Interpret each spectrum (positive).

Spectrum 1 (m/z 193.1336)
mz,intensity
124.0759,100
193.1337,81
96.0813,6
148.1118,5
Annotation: C11H17N2O+; most likely C11H16N2O as [M+H]+. No structure assigned. It comes off at 1.2 min.
Annotated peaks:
96.0813 C6H10N+
124.0759 C7H10NO+
148.1118 C10H14N+
193.1337 C11H17N2O+ (precursor)

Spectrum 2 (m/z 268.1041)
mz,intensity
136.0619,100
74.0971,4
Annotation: Ion formula C10H14N5O4+; adduct and structure open. It comes off at 1.7 min.
Annotated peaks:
136.0619 C5H6N5+
Possible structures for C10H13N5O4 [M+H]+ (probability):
2-(hydroxymethyl)-5-(2-imino-1H-purin-9-yl)oxolane-3,4-diol, N=c1nc2c(c[nH]1)ncn2C1OC(CO)C(O)C1O: 18%
Adenosine, Nc1ncnc2c1ncn2C1OC(CO)C(O)C1O: 7%
Nc1nncc2c1ncn2C1OC(CO)C(O)C1O: 5%
none of these: 70%

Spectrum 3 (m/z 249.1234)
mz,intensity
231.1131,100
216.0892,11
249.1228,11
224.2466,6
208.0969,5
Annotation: C13H17N2O3+; most likely C13H16N2O3 as [M+H]+. No structure assigned. It comes off at 2.2 min.
Annotated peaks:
208.0969 C11H14NO3+
216.0892 C12H12N2O2+•
231.1131 C13H15N2O2+
249.1228 C13H17N2O3+ (precursor)

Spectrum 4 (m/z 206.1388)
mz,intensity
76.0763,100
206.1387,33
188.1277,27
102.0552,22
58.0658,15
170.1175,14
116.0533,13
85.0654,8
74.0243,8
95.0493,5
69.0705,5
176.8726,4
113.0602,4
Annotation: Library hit: Dexpanthenol; C9H19NO4; [M+H]+; CC(C)(CO)C(O)C(=O)NCCCO. No standard was run, so an isomer is possible. It comes off at 1.6 min.
Annotated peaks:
58.0658 C3H8N+
69.0705 C5H9+
74.0243 C2H4NO2+
76.0763 C3H10NO+
85.0654 C5H9O+
95.0493 C6H7O+
102.0552 C4H8NO2+ (piece *C(=O)NCCCO)
113.0602 C6H9O2+
170.1175 C9H16NO2+
188.1277 C9H18NO3+
206.1387 C9H20NO4+ (precursor)

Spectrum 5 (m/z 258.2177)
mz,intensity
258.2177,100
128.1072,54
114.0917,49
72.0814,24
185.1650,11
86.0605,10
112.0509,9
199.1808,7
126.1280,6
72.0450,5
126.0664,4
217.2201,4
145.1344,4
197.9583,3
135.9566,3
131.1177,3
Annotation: C13H28N3O2+; most likely C13H27N3O2 as [M+H]+. No structure assigned. Likely class: Carboxylic acids and derivatives. It comes off at 1.0 min.
Annotated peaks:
72.0450 C3H6NO+
72.0814 C4H10N+
86.0605 C4H8NO+
112.0509 C4H6N3O+
114.0917 C6H12NO+
126.0664 C5H8N3O+
126.1280 C8H16N+
128.1072 C7H14NO+
131.1177 C6H15N2O+
145.1344 C7H17N2O+
185.1650 C10H21N2O+
199.1808 C11H23N2O+
258.2177 C13H28N3O2+ (precursor)
Possible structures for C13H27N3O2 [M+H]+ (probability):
CCC(=O)NCCCCNCCCCNC(C)=O (in silico): 17%
none of these: 83%

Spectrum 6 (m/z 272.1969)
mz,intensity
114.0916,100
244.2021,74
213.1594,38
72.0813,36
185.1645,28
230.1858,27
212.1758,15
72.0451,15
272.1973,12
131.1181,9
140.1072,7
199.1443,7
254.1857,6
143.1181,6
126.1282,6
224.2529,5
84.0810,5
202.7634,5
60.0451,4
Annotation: C13H26N3O3+; most likely C13H25N3O3 as [M+H]+. No structure assigned. It comes off at 2.8 min.
Annotated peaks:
60.0451 C2H6NO+
72.0451 C3H6NO+
72.0813 C4H10N+
84.0810 C5H10N+
114.0916 C6H12NO+
126.1282 C8H16N+
131.1181 C6H15N2O+
140.1072 C8H14NO+
143.1181 C7H15N2O+
185.1645 C10H21N2O+
199.1443 C10H19N2O2+
212.1758 C11H22N3O+
213.1594 C11H21N2O2+
244.2021 C12H26N3O2+
272.1973 C13H26N3O3+ (precursor)
Possible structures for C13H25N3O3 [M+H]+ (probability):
CC(=O)NCCCCN(C=O)CCCCNC(C)=O (in silico): 14%
CC(=O)NCCCCN(CCCCNC=O)C(C)=O (in silico): 4%
none of these: 82%

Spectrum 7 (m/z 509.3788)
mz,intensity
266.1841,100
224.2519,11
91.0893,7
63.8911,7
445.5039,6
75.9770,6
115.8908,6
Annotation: C24H50N6NaO4+; most likely C12H25N3O2 as [2M+Na]+. No structure assigned. This ion alone may not settle the call. It comes off at 1.0 min.

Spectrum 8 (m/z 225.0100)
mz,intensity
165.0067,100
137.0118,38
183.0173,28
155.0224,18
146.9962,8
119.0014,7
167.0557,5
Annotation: Best ion formula, uncertain: C7H10KN2O2S+. It comes off at 1.0 min.
Annotated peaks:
119.0014 C4H4KN2+
137.0118 C4H6KN2O+
146.9962 C5H4KN2O+
155.0224 C4H8KN2O2+
165.0067 C5H6KN2O2+

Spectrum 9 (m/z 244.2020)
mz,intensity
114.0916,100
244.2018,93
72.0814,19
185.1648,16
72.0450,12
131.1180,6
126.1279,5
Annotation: Ion formula C12H26N3O2+; adduct and structure open. It comes off at 1.1 min.
Annotated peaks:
72.0450 C3H6NO+
72.0814 C4H10N+
114.0916 C6H12NO+
126.1279 C8H16N+
131.1180 C6H15N2O+
185.1648 C10H21N2O+
244.2018 C12H26N3O2+ (precursor)

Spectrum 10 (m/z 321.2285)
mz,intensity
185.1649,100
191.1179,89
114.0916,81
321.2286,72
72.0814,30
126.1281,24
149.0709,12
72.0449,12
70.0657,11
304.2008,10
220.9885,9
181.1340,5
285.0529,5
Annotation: C17H29N4O2+; most likely C17H28N4O2 as [M+H]+. No structure assigned. It comes off at 2.2 min.
Annotated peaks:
70.0657 C4H8N+
72.0449 C3H6NO+
72.0814 C4H10N+
114.0916 C6H12NO+
126.1281 C8H16N+
149.0709 C8H9N2O+
181.1340 C10H17N2O+
185.1649 C10H21N2O+
191.1179 C11H15N2O+
321.2286 C17H29N4O2+ (precursor)

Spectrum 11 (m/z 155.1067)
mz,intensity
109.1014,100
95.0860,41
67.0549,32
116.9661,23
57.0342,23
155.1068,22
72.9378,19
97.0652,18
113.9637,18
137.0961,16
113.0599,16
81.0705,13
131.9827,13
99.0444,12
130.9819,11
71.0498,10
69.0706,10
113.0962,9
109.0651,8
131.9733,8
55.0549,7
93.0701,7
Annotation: C9H15O2+; most likely C9H14O2 as [M+H]+. No structure assigned. It comes off at 2.8 min.
Annotated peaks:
55.0549 C4H7+
57.0342 C3H5O+
67.0549 C5H7+
69.0706 C5H9+
71.0498 C4H7O+
81.0705 C6H9+
93.0701 C7H9+
95.0860 C7H11+
97.0652 C6H9O+
99.0444 C5H7O2+
109.0651 C7H9O+
109.1014 C8H13+
113.0599 C6H9O2+
113.0962 C7H13O+
137.0961 C9H13O+
155.1068 C9H15O2+ (precursor)

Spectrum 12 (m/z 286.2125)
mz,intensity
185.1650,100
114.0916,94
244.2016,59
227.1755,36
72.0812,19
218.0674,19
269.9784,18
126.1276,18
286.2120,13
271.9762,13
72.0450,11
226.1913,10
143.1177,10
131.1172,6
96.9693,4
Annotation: C14H28N3O3+; most likely C14H27N3O3 as [M+H]+. No structure assigned. Likely class: Carboxylic acids and derivatives. It comes off at 3.3 min.
Annotated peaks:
72.0450 C3H6NO+
72.0812 C4H10N+
114.0916 C6H12NO+
126.1276 C8H16N+
143.1177 C7H15N2O+
185.1650 C10H21N2O+
226.1913 C12H24N3O+
227.1755 C12H23N2O2+
286.2120 C14H28N3O3+ (precursor)
Possible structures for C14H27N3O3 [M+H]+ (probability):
CC(=O)NCCCCN(CCCCNC(C)=O)C(C)=O (in silico): 11%
6-acetamido-N-(4-acetamidobutyl)hexanamide, CC(=O)NCCCCCC(=O)NCCCCNC(C)=O: 6%
CC(=O)NCCCCNCCCCN(C(C)=O)C(C)=O (in silico): 5%
none of these: 78%

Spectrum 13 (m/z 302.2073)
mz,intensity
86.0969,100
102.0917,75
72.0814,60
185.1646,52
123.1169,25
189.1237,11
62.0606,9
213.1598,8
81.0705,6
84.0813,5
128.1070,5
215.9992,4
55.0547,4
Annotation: C14H28N3O4+; most likely C14H27N3O4 as [M+H]+. No structure assigned. It comes off at 1.6 min.
Annotated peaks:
55.0547 C4H7+
62.0606 C2H8NO+
72.0814 C4H10N+
81.0705 C6H9+
84.0813 C5H10N+
86.0969 C5H12N+
102.0917 C5H12NO+
123.1169 C9H15+
128.1070 C7H14NO+
185.1646 C10H21N2O+
189.1237 C8H17N2O3+
213.1598 C11H21N2O2+

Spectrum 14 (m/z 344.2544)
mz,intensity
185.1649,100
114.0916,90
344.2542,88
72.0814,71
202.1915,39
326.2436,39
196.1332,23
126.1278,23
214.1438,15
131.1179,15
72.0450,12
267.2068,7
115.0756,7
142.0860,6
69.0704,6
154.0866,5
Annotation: C17H34N3O4+; most likely C17H33N3O4 as [M+H]+. No structure assigned. It comes off at 1.9 min.
Annotated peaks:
69.0704 C5H9+
72.0450 C3H6NO+
72.0814 C4H10N+
114.0916 C6H12NO+
115.0756 C6H11O2+
126.1278 C8H16N+
131.1179 C6H15N2O+
142.0860 C7H12NO2+
154.0866 C8H12NO2+
185.1649 C10H21N2O+
196.1332 C11H18NO2+
202.1915 C10H24N3O+
214.1438 C11H20NO3+
267.2068 C15H27N2O2+
344.2542 C17H34N3O4+ (precursor)

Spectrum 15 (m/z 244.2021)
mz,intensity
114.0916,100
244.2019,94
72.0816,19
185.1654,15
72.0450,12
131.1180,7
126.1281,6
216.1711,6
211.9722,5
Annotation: Ion formula C12H26N3O2+; adduct and structure open. It comes off at 2.0 min.
Annotated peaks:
72.0450 C3H6NO+
72.0816 C4H10N+
114.0916 C6H12NO+
126.1281 C8H16N+
131.1180 C6H15N2O+
185.1654 C10H21N2O+
216.1711 C10H22N3O2+
244.2019 C12H26N3O2+ (precursor)

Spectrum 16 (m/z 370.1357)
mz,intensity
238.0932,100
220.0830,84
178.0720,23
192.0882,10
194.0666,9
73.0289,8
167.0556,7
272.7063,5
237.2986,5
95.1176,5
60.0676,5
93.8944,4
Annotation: C14H20N5O7+; most likely C14H19N5O7 as [M+H]+. No structure assigned. It comes off at 1.2 min.
Annotated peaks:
73.0289 C3H5O2+
167.0556 C5H11O6+
194.0666 C6H12NO6+

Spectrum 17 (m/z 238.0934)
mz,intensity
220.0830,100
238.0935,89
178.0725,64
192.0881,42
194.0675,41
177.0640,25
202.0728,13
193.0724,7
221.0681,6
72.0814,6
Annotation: C9H11N5O3, seen as [M+H]+. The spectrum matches Biopterin, CC(O)C(O)c1cnc2[nH]c(N)nc(=O)c2n1 (MSI level 2). May be an in-source fragment of scan 16. It comes off at 1.2 min.
Annotated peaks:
178.0725 C7H8N5O+
192.0881 C8H10N5O+
193.0724 C8H9N4O2+
194.0675 C7H8N5O2+
202.0728 C9H8N5O+
220.0830 C9H10N5O2+
221.0681 C9H9N4O3+
238.0935 C9H12N5O3+ (precursor)

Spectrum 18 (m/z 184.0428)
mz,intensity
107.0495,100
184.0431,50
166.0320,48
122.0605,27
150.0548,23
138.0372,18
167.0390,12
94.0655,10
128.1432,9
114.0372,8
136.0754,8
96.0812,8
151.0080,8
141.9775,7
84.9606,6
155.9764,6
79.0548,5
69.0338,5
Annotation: Ion formula C8H10NO2S+; adduct and structure open. It comes off at 2.7 min.
Annotated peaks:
69.0338 C4H5O+
79.0548 C6H7+
94.0655 C6H8N+
96.0812 C6H10N+
107.0495 C7H7O+
114.0372 C5H8NS+
122.0605 C7H8NO+
136.0754 C8H10NO+
138.0372 C7H8NS+
150.0548 C8H8NO2+
166.0320 C8H8NOS+
184.0431 C8H10NO2S+ (precursor)
Possible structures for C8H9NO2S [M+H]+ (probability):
p-Hydroxyphenylacetothiohydroximate, ON=C(S)Cc1ccc(O)cc1: 17%
none of these: 83%

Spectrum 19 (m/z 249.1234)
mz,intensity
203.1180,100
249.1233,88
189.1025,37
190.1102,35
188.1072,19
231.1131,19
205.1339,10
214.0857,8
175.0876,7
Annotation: C13H17N2O3+; most likely C13H16N2O3 as [M+H]+. No structure assigned. It comes off at 3.2 min.
Annotated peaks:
175.0876 C10H11N2O+
188.1072 C12H14NO+
189.1025 C11H13N2O+
190.1102 C11H14N2O+•
203.1180 C12H15N2O+
205.1339 C12H17N2O+
231.1131 C13H15N2O2+
249.1233 C13H17N2O3+ (precursor)

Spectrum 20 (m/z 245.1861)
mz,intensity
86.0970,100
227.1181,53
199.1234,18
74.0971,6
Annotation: C12H25N2O3+; most likely C12H24N2O3 as [M+H]+. No structure assigned. Likely class: Carboxylic acids and derivatives. It comes off at 3.3 min.
Annotated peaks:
74.0971 C4H12N+
86.0970 C5H12N+

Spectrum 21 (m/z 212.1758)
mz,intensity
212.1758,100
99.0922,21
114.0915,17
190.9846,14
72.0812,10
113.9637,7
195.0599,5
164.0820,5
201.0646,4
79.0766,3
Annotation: Ion formula C11H22N3O+; adduct and structure open. This ion alone may not settle the call. It comes off at 1.3 min.
Annotated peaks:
72.0812 C4H10N+
99.0922 C5H11N2+
114.0915 C6H12NO+
212.1758 C11H22N3O+ (precursor)

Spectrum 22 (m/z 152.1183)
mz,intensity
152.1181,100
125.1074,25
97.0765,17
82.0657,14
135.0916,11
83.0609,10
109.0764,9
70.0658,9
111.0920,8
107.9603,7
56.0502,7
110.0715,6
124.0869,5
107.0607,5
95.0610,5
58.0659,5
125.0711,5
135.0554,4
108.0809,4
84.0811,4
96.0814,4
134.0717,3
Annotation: Ion formula C8H14N3+; adduct and structure open. It comes off at 0.3 min.
Annotated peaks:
56.0502 C3H6N+
58.0659 C3H8N+
70.0658 C4H8N+
82.0657 C5H8N+
83.0609 C4H7N2+
84.0811 C5H10N+
95.0610 C5H7N2+
96.0814 C6H10N+
97.0765 C5H9N2+
107.0607 C6H7N2+
108.0809 C7H10N+
109.0764 C6H9N2+
110.0715 C5H8N3+
111.0920 C6H11N2+
124.0869 C6H10N3+
125.1074 C7H13N2+
135.0916 C8H11N2+
152.1181 C8H14N3+ (precursor)

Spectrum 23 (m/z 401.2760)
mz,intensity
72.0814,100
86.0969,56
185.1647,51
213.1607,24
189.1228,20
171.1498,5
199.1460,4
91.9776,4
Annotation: C19H37N4O5+; most likely C19H36N4O5 as [M+H]+. No structure assigned. It comes off at 3.3 min.
Annotated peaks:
72.0814 C4H10N+
86.0969 C5H12N+
171.1498 C9H19N2O+
185.1647 C10H21N2O+
213.1607 C11H21N2O2+

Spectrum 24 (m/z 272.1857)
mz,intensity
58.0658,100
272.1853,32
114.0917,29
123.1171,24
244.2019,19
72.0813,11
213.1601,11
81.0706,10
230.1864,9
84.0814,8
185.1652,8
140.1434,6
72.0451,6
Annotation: C14H26NO4+; most likely C14H25NO4 as [M+H]+. No structure assigned. Likely class: Fatty Acyls. It comes off at 2.9 min.
Annotated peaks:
58.0658 C3H8N+
72.0451 C3H6NO+
72.0813 C4H10N+
81.0706 C6H9+
84.0814 C5H10N+
114.0917 C6H12NO+
123.1171 C9H15+
140.1434 C9H18N+
272.1853 C14H26NO4+ (precursor)
Possible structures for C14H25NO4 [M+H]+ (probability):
COC(=O)CCC(=O)OC1CC(C)(C)NC(C)(C)C1: 25%
CC1(C)CC(OC(=O)CCCC(=O)O)CC(C)(C)N1: 23%
CC(CC(=O)OC1CC(C)(C)NC(C)(C)C1)C(=O)O: 4%
none of these: 48%

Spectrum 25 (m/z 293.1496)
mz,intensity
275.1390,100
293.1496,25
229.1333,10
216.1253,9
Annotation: C15H21N2O4+; most likely C15H20N2O4 as [M+H]+. No structure assigned. It comes off at 3.3 min.
Annotated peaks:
229.1333 C14H17N2O+
275.1390 C15H19N2O3+
293.1496 C15H21N2O4+ (precursor)

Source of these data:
Species: Synechococcus sp. PCC 7502
Mass spectrometer: Q Exactive HF
Extract: solid phase extraction
Material: culture supernatant
Setting: shaking flask culture
Project: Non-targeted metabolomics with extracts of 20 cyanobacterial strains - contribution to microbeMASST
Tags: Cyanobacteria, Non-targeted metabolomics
